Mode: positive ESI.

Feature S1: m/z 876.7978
VS [>50%]: 577.514 [C37H69O4+],603.534 [C39H71O4+]. S [15-50%]: 578.520,604.521. M [4-15%]: 579.536 [C37H71O4+],579.517,265.250 [C18H33O+],876.809 [C55H106NO6+ precursor].
Result: Composition C55H106NO6+; not identified further. (p = 0.99). Retention 8.9 min. CE 20.

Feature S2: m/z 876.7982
VS [>50%]: 577.517 [C37H69O4+],603.539 [C39H71O4+]. S [15-50%]: 604.545,578.530,876.789. M [4-15%]: 578.503,111.117 [C8H15+],603.496,579.517,605.523.
Result: Lipid: TG 52:2 (C55H102O6, [M+NH4]+). Retention 8.9 min. CE 20.

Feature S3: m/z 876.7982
VS [>50%]: 577.511. S [15-50%]: 603.529 [C39H71O4+],604.402,604.536 [C38H70NO4+],578.531. M [4-15%]: 876.786,578.501,577.551 [C38H73O3+],608.016,265.251 [C18H33O+].
Result: Composition C55H106NO6+; not identified further. Class: Glycerolipids. (p = 0.98). Retention 8.9 min. CE 20.

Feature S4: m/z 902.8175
VS [>50%]: 603.536 [C39H71O4+],604.534 [C38H70NO4+]. M [4-15%]: 604.500 [C37H66NO5+],263.226,605.538,604.564 [C39H74NO3+],576.512,605.569,606.562,109.103 [C8H13+].
Result: Composition C57H108NO6+; not identified further. Class: Glycerolipids. (p = 1.00). Retention 8.9 min. CE 20.

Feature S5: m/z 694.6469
VS [>50%]: 397.383 [C29H49+]. S [15-50%]: 398.382 [C28H48N+]. M [4-15%]: 161.134 [C12H17+],147.119,175.145,135.122,335.245,109.104.
Result: Composition C47H84NO2+; not identified further. Class: Steroids and steroid derivatives. (p = 1.00). Retention 9.3 min. CE 20.

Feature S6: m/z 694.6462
VS [>50%]: 397.389. S [15-50%]: 398.388,161.132 [C12H17+],397.363,135.121. M [4-15%]: 203.182,163.148 [C12H19+],147.119,175.147 [C13H19+],301.284.
Result: Composition C47H84NO2+; not identified further. Class: Steroids and steroid derivatives. (p = 1.00). Retention 9.4 min. CE 20.

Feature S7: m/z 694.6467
VS [>50%]: 397.384 [C29H49+]. S [15-50%]: 398.397 [C25H52NO2+],398.374 [C28H48N+],315.285. M [4-15%]: 147.119,161.133 [C12H17+],175.151,215.177,133.097,149.130.
Result: Composition C47H84NO2+; not identified further. Class: Steroids and steroid derivatives. (p = 0.97). Retention 9.4 min. CE 20.

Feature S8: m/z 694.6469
VS [>50%]: 397.379 [C29H49+]. S [15-50%]: 397.393,398.395. M [4-15%]: 147.115 [C11H15+],161.136,135.122,161.127,243.218,398.352,203.180 [C15H23+].
Result: Composition C47H84NO2+; not identified further. Class: Steroids and steroid derivatives. (p = 0.94). Retention 9.4 min. CE 20.

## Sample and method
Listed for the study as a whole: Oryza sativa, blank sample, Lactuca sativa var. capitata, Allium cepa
MS platform: Waters Xevo G2 Q-Tof
This injection: tissue: bulb; organism: Allium cepa
Project: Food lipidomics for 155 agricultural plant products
